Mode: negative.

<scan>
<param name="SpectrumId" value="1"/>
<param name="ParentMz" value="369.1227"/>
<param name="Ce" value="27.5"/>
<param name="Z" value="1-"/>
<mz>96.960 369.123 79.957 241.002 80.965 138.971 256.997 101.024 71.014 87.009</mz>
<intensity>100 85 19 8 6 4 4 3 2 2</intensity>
<label>"HO4S-" "precursor" "" "C6H9O8S-" "HO3S-" "C2H3O5S-" "" "" "" ""</label>
</scan>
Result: Formula only (level 4): ion C14H25O9S-; adduct uncertain.

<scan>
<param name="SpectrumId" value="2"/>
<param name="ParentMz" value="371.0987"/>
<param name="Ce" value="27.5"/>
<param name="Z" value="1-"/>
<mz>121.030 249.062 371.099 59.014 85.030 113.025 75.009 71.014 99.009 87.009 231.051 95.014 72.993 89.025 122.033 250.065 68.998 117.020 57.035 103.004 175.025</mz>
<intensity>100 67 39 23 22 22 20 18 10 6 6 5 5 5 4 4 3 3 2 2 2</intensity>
<label>"C7H5O2-" "C9H13O8-" "precursor" "C2H3O2-" "C4H5O2-" "C5H5O3-" "C2H3O3-" "C3H3O2-" "C4H3O3-" "C3H3O3-" "C9H11O7-" "C5H3O2-" "C2HO3-" "C3H5O3-" "" "" "C3HO2-" "C4H5O4-" "C3H5O-" "C3H3O4-" "C6H7O6-"</label>
</scan>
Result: [M-H]- of 6-(3-benzoyloxy-2-hydroxypropoxy)-3,4,5-trihydroxyoxane-2-carboxylic acid (C16H20O10); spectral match. O=C(OCC(O)COC1OC(C(=O)O)C(O)C(O)C1O)c1ccccc1 Isomers are not excluded.

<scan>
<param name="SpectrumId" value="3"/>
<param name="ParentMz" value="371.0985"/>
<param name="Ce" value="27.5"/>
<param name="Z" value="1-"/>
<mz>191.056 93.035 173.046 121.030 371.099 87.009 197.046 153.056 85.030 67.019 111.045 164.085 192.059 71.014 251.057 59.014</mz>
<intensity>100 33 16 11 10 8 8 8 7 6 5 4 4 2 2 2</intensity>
<label>"C7H11O6-" "C6H5O-" "C7H9O5-" "C7H5O2-" "precursor" "C3H3O3-" "C9H9O5-" "C8H9O3-" "C4H5O2-" "C4H3O-" "C6H7O2-" "" "" "" "" ""</label>
</scan>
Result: Best formula C16H20O10 as [M-H]-; not identified further.

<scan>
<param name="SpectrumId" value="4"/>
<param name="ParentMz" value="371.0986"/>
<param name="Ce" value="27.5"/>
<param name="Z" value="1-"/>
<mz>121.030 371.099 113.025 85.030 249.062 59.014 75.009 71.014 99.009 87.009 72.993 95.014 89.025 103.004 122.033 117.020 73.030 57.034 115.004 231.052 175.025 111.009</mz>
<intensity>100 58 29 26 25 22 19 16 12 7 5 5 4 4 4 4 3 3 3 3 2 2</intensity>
<label>"C7H5O2-" "precursor" "C5H5O3-" "C4H5O2-" "C9H13O8-" "C2H3O2-" "C2H3O3-" "C3H3O2-" "C4H3O3-" "C3H3O3-" "C2HO3-" "C5H3O2-" "C3H5O3-" "C3H3O4-" "" "C4H5O4-" "C3H5O2-" "C3H5O-" "C4H3O4-" "C9H11O7-" "C6H7O6-" "C5H3O3-"</label>
</scan>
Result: C16H20O10, seen as [M-H]-. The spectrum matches 6-(3-benzoyloxy-2-hydroxypropoxy)-3,4,5-trihydroxyoxane-2-carboxylic acid, C1(O)C(O)C(OCC(O)COC(=O)c2ccccc2)OC(C(=O)O)C1O (MSI level 2). No standard was run, so an isomer is possible.

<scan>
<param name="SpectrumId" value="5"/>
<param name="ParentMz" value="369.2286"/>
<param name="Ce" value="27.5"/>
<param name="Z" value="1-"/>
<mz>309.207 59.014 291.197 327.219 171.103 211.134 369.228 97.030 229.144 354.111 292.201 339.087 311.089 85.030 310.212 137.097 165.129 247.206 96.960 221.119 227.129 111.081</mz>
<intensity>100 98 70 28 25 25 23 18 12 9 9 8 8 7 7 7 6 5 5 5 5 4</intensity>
<label>"C18H29O4-" "C2H3O2-" "C18H27O3-" "C18H31O5-" "C9H15O3-" "C12H19O3-" "precursor" "C5H5O2-" "C12H21O4-" "" "" "" "" "C4H5O2-" "" "C9H13O-" "C11H17O-" "C17H27O-" "" "C13H17O3-" "C12H19O4-" "C7H11O-"</label>
</scan>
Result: Ion formula C20H33O6-; adduct and structure open. Estimated probability 1.00.

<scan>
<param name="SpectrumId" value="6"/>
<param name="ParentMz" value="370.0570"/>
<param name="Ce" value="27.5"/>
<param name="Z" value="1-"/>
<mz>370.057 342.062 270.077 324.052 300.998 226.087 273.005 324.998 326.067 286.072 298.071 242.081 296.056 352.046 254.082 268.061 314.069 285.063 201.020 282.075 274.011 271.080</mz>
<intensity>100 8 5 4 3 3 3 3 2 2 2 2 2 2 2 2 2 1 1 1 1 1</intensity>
<label>"precursor" "C17H12NO7-" "C15H12NO4-" "C17H10NO6-" "" "" "" "" "C17H12NO6-" "C15H12NO5-" "" "" "C16H10NO5-" "C18H10NO7-" "C15H12NO3-" "C15H10NO4-" "" "" "" "" "" ""</label>
</scan>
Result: Ion formula C18H12NO8-; adduct and structure open. Estimated probability 0.98.

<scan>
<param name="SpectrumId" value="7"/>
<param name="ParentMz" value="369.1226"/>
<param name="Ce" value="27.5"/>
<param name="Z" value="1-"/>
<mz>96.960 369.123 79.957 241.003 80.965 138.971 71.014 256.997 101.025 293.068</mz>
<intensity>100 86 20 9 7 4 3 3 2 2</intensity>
<label>"HO4S-" "precursor" "" "C6H9O8S-" "HO3S-" "" "" "" "" ""</label>
</scan>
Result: Level 4: C14H25O9S-.

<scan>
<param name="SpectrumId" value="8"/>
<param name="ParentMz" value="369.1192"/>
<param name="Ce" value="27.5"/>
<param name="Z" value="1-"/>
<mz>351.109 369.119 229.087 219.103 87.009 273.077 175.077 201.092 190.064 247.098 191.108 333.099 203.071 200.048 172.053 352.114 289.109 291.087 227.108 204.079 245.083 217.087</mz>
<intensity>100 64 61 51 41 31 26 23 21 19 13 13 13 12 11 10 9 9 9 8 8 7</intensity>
<label>"C17H19O8-" "precursor" "C14H13O3-" "C13H15O3-" "C3H3O3-" "C15H13O5-" "C11H11O2-" "C13H13O2-" "C11H10O3-•" "C14H15O4-" "C12H15O2-" "C17H17O7-" "C12H11O3-" "C12H8O3-•" "C11H8O2-•" "" "C16H17O5-" "C15H15O6-" "C15H15O2-" "" "C14H13O4-" "C13H13O3-"</label>
</scan>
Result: Ion C17H21O9-, likely [M-H]- of C17H22O9; structure open. Estimated probability 0.97.

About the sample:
Study organism: Stachyurus yunnanensis
Instrument: Q Exactive
Project: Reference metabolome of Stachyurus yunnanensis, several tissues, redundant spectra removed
